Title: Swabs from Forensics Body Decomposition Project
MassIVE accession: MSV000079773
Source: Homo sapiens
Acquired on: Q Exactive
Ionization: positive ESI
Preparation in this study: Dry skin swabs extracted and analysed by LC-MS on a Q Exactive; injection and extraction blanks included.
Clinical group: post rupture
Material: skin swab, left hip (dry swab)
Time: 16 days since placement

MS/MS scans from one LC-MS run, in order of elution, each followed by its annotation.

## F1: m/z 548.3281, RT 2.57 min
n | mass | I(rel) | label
1 | 87.0445 | 9 | C4H7O2+
2 | 89.0602 | 100 | C4H9O2+
3 | 90.0635 | 5 | 
4 | 117.0548 | 5 | C5H9O3+
5 | 133.0859 | 71 | C6H13O3+
6 | 134.0892 | 6 | 
7 | 177.1120 | 22 | C8H17O4+
8 | 205.1069 | 13 | C9H17O5+
9 | 503.3058 | 6 | C22H47O12+ (CH3NO lost)
10 | 531.3004 | 4 | C23H47O13+ (NH3 lost)
Annotation: Ion C23H50NO13+, likely [M+NH4]+ of C23H46O13; structure open. Class: Carboxylic acids and derivatives. Estimated probability 0.99.
Possible structures for C23H46O13 [M+NH4]+ (probability): O=C(O)CCOCCOCCOCCOCCOCCOCCOCCOCCOCCOCCO (0.20); COC(=O)COCCOCCOCCOCCOCCOCCOCCOCCOCCOCCO (0.12); O=COCCOCCOCCOCCOCCOCCOCCOCCOCCOCCOCCO (in silico) (0.11); not listed (0.57)

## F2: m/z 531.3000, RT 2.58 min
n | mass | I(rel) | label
1 | 87.0445 | 16 | C4H7O2+
2 | 89.0602 | 100 | C4H9O2+
3 | 90.0635 | 6 | 
4 | 103.0393 | 8 | C4H7O3+
5 | 117.0549 | 5 | C5H9O3+
6 | 131.0704 | 4 | C6H11O3+
7 | 133.0859 | 60 | C6H13O3+
8 | 134.0893 | 4 | 
9 | 177.1120 | 13 | C8H17O4+
10 | 205.1069 | 7 | C9H17O5+
Annotation: Ion formula C23H47O13+; adduct and structure open. Estimated probability 0.99.

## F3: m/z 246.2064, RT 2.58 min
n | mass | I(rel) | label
1 | 86.0969 | 26 | C5H12N+ (C8H16O3 lost)
2 | 97.1016 | 18 | C7H13+ (C6H15NO3 lost)
3 | 124.0870 | 29 | 
4 | 125.0963 | 21 | C8H13O+ (C5H15NO2 lost)
5 | 144.1017 | 15 | C7H14NO2+ (C6H14O lost)
6 | 168.1746 | 17 | C11H22N+ (C2H6O3 lost)
7 | 186.1851 | 67 | C11H24NO+ (C2H4O2 lost)
8 | 189.1120 | 16 | 
9 | 228.1955 | 41 | C13H26NO2+ (H2O lost)
10 | 246.2058 | 100 | C13H28NO3+ precursor
Annotation: Ion C13H28NO3+, likely [M+H]+ of C13H27NO3; structure open. Estimated probability 0.94.

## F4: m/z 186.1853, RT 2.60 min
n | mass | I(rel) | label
1 | 86.0969 | 4 | C5H12N+ (C6H12O lost)
2 | 95.0859 | 14 | C7H11+ (C4H13NO lost)
3 | 112.1123 | 5 | C7H14N+ (C4H10O lost)
4 | 113.0962 | 4 | C7H13O+ (C4H11N lost)
5 | 128.1434 | 10 | C8H18N+ (C3H6O lost)
6 | 130.1227 | 58 | C7H16NO+ (C4H8 lost)
7 | 131.1261 | 5 | 
8 | 140.1433 | 3 | C9H18N+ (C2H6O lost)
9 | 168.1745 | 7 | C11H22N+ (H2O lost)
10 | 186.1851 | 100 | C11H24NO+ precursor
Annotation: Ion C11H24NO+, likely [M+H]+ of C11H23NO; structure open. Estimated probability 0.94.

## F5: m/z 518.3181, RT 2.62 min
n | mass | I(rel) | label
1 | 87.0445 | 100 | C4H7O2+
2 | 88.0478 | 5 | 
3 | 89.0601 | 24 | C4H9O2+
4 | 90.0635 | 1 | 
5 | 103.0393 | 1 | 
6 | 131.0703 | 4 | C6H11O3+
7 | 133.0859 | 17 | C6H13O3+
8 | 177.1120 | 5 | C8H17O4+
9 | 219.1225 | 3 | C10H19O5+
10 | 501.2896 | 3 | C22H45O12+ (NH3 lost)
Annotation: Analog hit: undecaethylene glycol | OCCOCCOCCOCCOCCOCCOCCOCCOCCOCCOCCO | [M+NH4]+ | delta -2.0157 | -H2. So [M+NH4]+ of C22H44O12. Most simply two fewer hydrogens (one more ring or double bond), position undetermined. The link is tentative.

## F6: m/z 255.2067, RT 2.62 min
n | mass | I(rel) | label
1 | 84.0813 | 56 | C5H10N+ (C9H17NO2 lost)
2 | 86.0969 | 65 | C5H12N+ (C9H15NO2 lost)
3 | 103.1233 | 13 | C5H15N2+ (C9H12O2 lost)
4 | 122.0601 | 11 | C7H8NO+ (C7H19NO lost)
5 | 164.1069 | 58 | 
6 | 220.1693 | 56 | C14H22NO+ (H2O + NH3 lost)
7 | 221.1727 | 10 | 
8 | 237.1958 | 100 | C14H25N2O+ (H2O lost)
9 | 238.1991 | 18 | 
10 | 255.2059 | 14 | C14H27N2O2+ precursor
Annotation: Ion formula C14H27N2O2+; adduct and structure open. Estimated probability 0.95.

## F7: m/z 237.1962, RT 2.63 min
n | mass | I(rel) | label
1 | 84.0813 | 62 | C5H10N+ (C9H15NO lost)
2 | 86.0969 | 37 | C5H12N+ (C9H13NO lost)
3 | 105.0702 | 12 | C8H9+ (C6H16N2O lost)
4 | 122.0601 | 17 | C7H8NO+ (C7H17N lost)
5 | 152.1069 | 10 | C9H14NO+ (C5H11N lost)
6 | 164.1069 | 82 | C10H14NO+ (C4H11N lost)
7 | 165.1104 | 10 | 
8 | 220.1693 | 70 | C14H22NO+ (NH3 lost)
9 | 221.1729 | 13 | 
10 | 237.1958 | 100 | C14H25N2O+ precursor
Annotation: Ion formula C14H25N2O+; adduct and structure open. Estimated probability 0.96.

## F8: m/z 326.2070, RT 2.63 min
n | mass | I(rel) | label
1 | 107.0858 | 10 | C8H11+
2 | 114.0664 | 28 | C4H8N3O+
3 | 121.1013 | 12 | C9H13+
4 | 149.0960 | 9 | C10H13O+ (C6H15N3O3 lost)
5 | 213.1483 | 14 | C12H21O3+ (C4H7N3O lost)
6 | 262.1547 | 16 | C14H20N3O2+ (C2H8O2 lost)
7 | 270.2060 | 12 | C15H28NO3+ (CN2O lost)
8 | 280.1653 | 100 | C14H22N3O3+ (C2H6O lost)
9 | 281.1682 | 20 | 
10 | 326.2067 | 41 | C16H28N3O4+ precursor
Annotation: Ion C16H28N3O4+; neutral C16H27N3O4, RDBE 5; structure open.

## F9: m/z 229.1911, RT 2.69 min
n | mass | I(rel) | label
1 | 84.0813 | 5 | C5H10N+ (C7H15NO2 lost)
2 | 86.0969 | 77 | C5H12N+ (C7H13NO2 lost)
3 | 87.1001 | 5 | 
4 | 99.0808 | 22 | C6H11O+ (C6H14N2O lost)
5 | 109.1014 | 11 | C8H13+ (C4H12N2O2 lost)
6 | 132.1019 | 5 | C6H14NO2+ (C6H11N lost)
7 | 183.1854 | 6 | C11H23N2+ (CH2O2 lost)
8 | 211.1799 | 5 | C12H23N2O+ (H2O lost)
9 | 212.1643 | 16 | C12H22NO2+ (NH3 lost)
10 | 229.1908 | 100 | C12H25N2O2+ precursor
Annotation: Ion C12H25N2O2+, likely [M+H]+ of C12H24N2O2; structure open. Estimated probability 0.87.

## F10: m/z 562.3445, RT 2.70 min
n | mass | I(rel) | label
1 | 87.0445 | 100 | C4H7O2+
2 | 88.0479 | 4 | 
3 | 89.0602 | 28 | C4H9O2+
4 | 103.0393 | 3 | 
5 | 131.0703 | 4 | C6H11O3+
6 | 133.0859 | 19 | C6H13O3+
7 | 177.1120 | 6 | C8H17O4+
8 | 178.0320 | 4 | 
9 | 219.1223 | 4 | C10H19O5+
10 | 545.3176 | 2 | 
Annotation: Ion C24H52NO13+, likely [M+NH4]+ of C24H48O13; structure open. Estimated probability 0.99.
Possible structures for C24H48O13 [M+NH4]+ (probability): CC(=O)OCCOCCOCCOCCOCCOCCOCCOCCOCCOCCOCCO (in silico) (0.22); not listed (0.78)

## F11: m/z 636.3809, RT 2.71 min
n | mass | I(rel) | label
1 | 81.0340 | 6 | C5H5O+
2 | 87.0445 | 13 | C4H7O2+
3 | 89.0602 | 100 | C4H9O2+
4 | 90.0634 | 5 | 
5 | 117.0548 | 6 | C5H9O3+
6 | 131.0703 | 5 | C6H11O3+
7 | 133.0859 | 70 | C6H13O3+
8 | 134.0891 | 5 | 
9 | 177.1120 | 22 | C8H17O4+
10 | 205.1068 | 17 | C9H17O5+
Annotation: Ion C27H58NO15+, likely [M+NH4]+ of C27H54O15; structure open. Class: Carboxylic acids and derivatives. Estimated probability 0.97.
Possible structures for C27H54O15 [M+NH4]+ (probability): O=C(O)CCOCCOCCOCCOCCOCCOCCOCCOCCOCCOCCOCCOCCO (0.18); COC(=O)COCCOCCOCCOCCOCCOCCOCCOCCOCCOCCOCCOCCO (0.13); O=COCCOCCOCCOCCOCCOCCOCCOCCOCCOCCOCCOCCOCCO (in silico) (0.05); not listed (0.64)

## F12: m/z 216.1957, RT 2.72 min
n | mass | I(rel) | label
1 | 84.0813 | 19 | C5H10N+ (C7H16O2 lost)
2 | 86.0969 | 55 | C5H12N+ (C7H14O2 lost)
3 | 100.1124 | 22 | C6H14N+ (C6H12O2 lost)
4 | 105.0703 | 11 | C8H9+ (C4H17NO2 lost)
5 | 120.0808 | 12 | 
6 | 153.0909 | 12 | 
7 | 156.1746 | 90 | C10H22N+ (C2H4O2 lost)
8 | 170.1902 | 44 | C11H24N+ (CH2O2 lost)
9 | 175.0277 | 11 | 
10 | 216.1955 | 100 | C12H26NO2+ precursor
Annotation: Ion formula C12H26NO2+; adduct and structure open. Class: Carboxylic acids and derivatives. Estimated probability 0.98.

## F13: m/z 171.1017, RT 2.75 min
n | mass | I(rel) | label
1 | 79.0548 | 17 | C6H7+ (C3H8O3 lost)
2 | 81.0704 | 17 | C6H9+ (C3H6O3 lost)
3 | 83.0496 | 5 | C5H7O+ (C4H8O2 lost)
4 | 83.0860 | 52 | C6H11+ (C3H4O3 lost)
5 | 84.0893 | 5 | 
6 | 93.0703 | 6 | C7H9+ (C2H6O3 lost)
7 | 97.1015 | 100 | C7H13+ (C2H2O3 lost)
8 | 98.1048 | 10 | 
9 | 107.0857 | 24 | C8H11+ (CH2O2 + H2O lost)
10 | 125.0961 | 31 | C8H13O+ (CH2O2 lost)
Annotation: Ion formula C9H15O3+; adduct and structure open. Estimated probability 1.00.

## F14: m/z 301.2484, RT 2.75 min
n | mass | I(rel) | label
1 | 86.0969 | 90 | C5H12N+
2 | 125.0961 | 5 | C8H13O+ (C8H20N2O2 lost)
3 | 189.1118 | 7 | 
4 | 198.1486 | 12 | C11H20NO2+ (C5H13NO lost)
5 | 245.0693 | 13 | 
6 | 263.0798 | 7 | 
7 | 265.2270 | 20 | C16H29N2O+ (2 H2O lost)
8 | 266.2106 | 6 | C16H28NO2+ (H2O + NH3 lost)
9 | 283.2373 | 11 | C16H31N2O2+ (H2O lost)
10 | 301.2478 | 100 | C16H33N2O3+ precursor
Annotation: Ion C16H33N2O3+, likely [M+H]+ of C16H32N2O3; structure open. Estimated probability 0.94.
Possible structures for C16H32N2O3 [M+H]+ (probability): NCCCCCNC(=O)CCCCCCCCCC(=O)O (in silico) (0.15); not listed (0.85)

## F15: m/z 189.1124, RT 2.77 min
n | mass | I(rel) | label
1 | 79.0548 | 8 | C6H7+ (C3H10O4 lost)
2 | 81.0704 | 9 | C6H9+ (C3H8O4 lost)
3 | 83.0860 | 30 | C6H11+ (C3H6O4 lost)
4 | 97.1015 | 100 | C7H13+ (C2H4O4 lost)
5 | 98.1048 | 9 | 
6 | 107.0858 | 24 | C8H11+ (CH6O4 lost)
7 | 125.0961 | 100 | C8H13O+ (CH2O2 + H2O lost)
8 | 126.0995 | 11 | 
9 | 167.9767 | 10 | 
10 | 189.1120 | 45 | C9H17O4+ precursor
Annotation: Ion C9H17O4+, likely [M+H]+ of C9H16O4; structure open. Class: Fatty Acyls. Estimated probability 0.95.
Possible structures for C9H16O4 [M+H]+ (probability): Azelaic acid, O=C(O)CCCCCCCC(=O)O (0.50); 3-ethylheptanedioic acid, CCC(CCCC(=O)O)CC(=O)O (0.03); 3,4-dimethylheptanedioic acid, CC(CCC(=O)O)C(C)CC(=O)O (0.03); not listed (0.44)

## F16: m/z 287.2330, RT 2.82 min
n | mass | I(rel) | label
1 | 84.0813 | 13 | C5H10N+
2 | 86.0606 | 14 | C4H8NO+
3 | 86.0970 | 100 | C5H12N+
4 | 107.0858 | 8 | C8H11+ (C7H20N2O3 lost)
5 | 121.1014 | 11 | C9H13+ (C6H18N2O3 lost)
6 | 252.1949 | 10 | C15H26NO2+ (H2O + NH3 lost)
7 | 269.2219 | 8 | C15H29N2O2+ (H2O lost)
8 | 270.2058 | 69 | C15H28NO3+ (NH3 lost)
9 | 271.2090 | 14 | 
10 | 287.2327 | 55 | C15H31N2O3+ precursor
Annotation: Ion C15H31N2O3+, likely [M+H]+ of C15H30N2O3; structure open. Estimated probability 0.85.
Possible structures for C15H30N2O3 [M+H]+ (probability): NCCCCCNC(=O)CCCCCCCCC(=O)O (in silico) (0.20); not listed (0.80)

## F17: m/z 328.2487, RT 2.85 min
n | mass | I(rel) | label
1 | 86.0969 | 46 | C5H12N+
2 | 144.1017 | 30 | C7H14NO2+ (C11H20O2 lost)
3 | 153.1272 | 63 | C10H17O+ (C8H17NO3 lost)
4 | 158.1174 | 78 | C8H16NO2+ (C10H18O2 lost)
5 | 252.1953 | 40 | C15H26NO2+ (C3H8O2 lost)
6 | 254.2110 | 30 | C15H28NO2+ (C3H6O2 lost)
7 | 270.2058 | 100 | C15H28NO3+ (C3H6O lost)
8 | 310.2373 | 35 | C18H32NO3+ (H2O lost)
9 | 312.2527 | 62 | 
10 | 328.2486 | 95 | C18H34NO4+ precursor
Annotation: Ion formula C18H34NO4+; adduct and structure open. Estimated probability 0.99.

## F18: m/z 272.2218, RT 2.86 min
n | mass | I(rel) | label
1 | 84.0813 | 5 | C5H10N+ (C10H20O3 lost)
2 | 86.0969 | 7 | C5H12N+ (C10H18O3 lost)
3 | 88.1125 | 3 | C5H14N+ (C10H16O3 lost)
4 | 166.1226 | 4 | 
5 | 184.1330 | 7 | C10H18NO2+ (C5H12O lost)
6 | 198.1486 | 6 | C11H20NO2+ (C4H10O lost)
7 | 254.2112 | 32 | C15H28NO2+ (H2O lost)
8 | 255.2145 | 7 | 
9 | 256.1904 | 11 | C14H26NO3+ (CH4 lost)
10 | 272.2217 | 100 | C15H30NO3+ precursor
Annotation: Ion C15H30NO3+, likely [M+H]+ of C15H29NO3; structure open. Estimated probability 0.93.
Possible structures for C15H29NO3 [M+H]+ (probability): CCC(C)CNC(=O)CCCCCCCCC(=O)O (in silico) (0.07); CCCCCNC(=O)CCCCCCCCC(=O)O (in silico) (0.04); not listed (0.89)

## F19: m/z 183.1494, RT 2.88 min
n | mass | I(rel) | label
1 | 81.0704 | 2 | 
2 | 85.0652 | 8 | C5H9O+ (C5H10N2 lost)
3 | 86.0969 | 8 | C5H12N+ (C5H7NO lost)
4 | 100.0760 | 14 | C5H10NO+ (C5H9N lost)
5 | 113.9638 | 6 | 
6 | 131.9742 | 2 | 
7 | 156.1381 | 100 | C9H18NO+ (HCN lost)
8 | 157.1416 | 12 | 
9 | 161.0989 | 2 | 
10 | 183.1490 | 15 | C10H19N2O+ precursor
Annotation: Ion C10H19N2O+, likely [M+H]+ of C10H18N2O; structure open. Estimated probability 0.97.

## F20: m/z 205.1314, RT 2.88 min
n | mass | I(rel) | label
1 | 79.0548 | 2 | 
2 | 84.0813 | 3 | C5H10N+ (C5H8NNaO lost)
3 | 86.0969 | 7 | C5H12N+ (C5H6NNaO lost)
4 | 91.0546 | 4 | C7H7+ (C3H11N2NaO lost)
5 | 105.0702 | 41 | C8H9+ (C2H9N2NaO lost)
6 | 133.0647 | 3 | 
7 | 165.1133 | 3 | 
8 | 178.1201 | 67 | C9H17NNaO+ (HCN lost)
9 | 179.1235 | 8 | 
10 | 205.1311 | 100 | C10H18N2NaO+ precursor
Annotation: Ion C10H18N2NaO+, likely [M+Na]+ of C10H18N2O; structure open. This ion alone may not settle the call. Estimated probability 0.93.
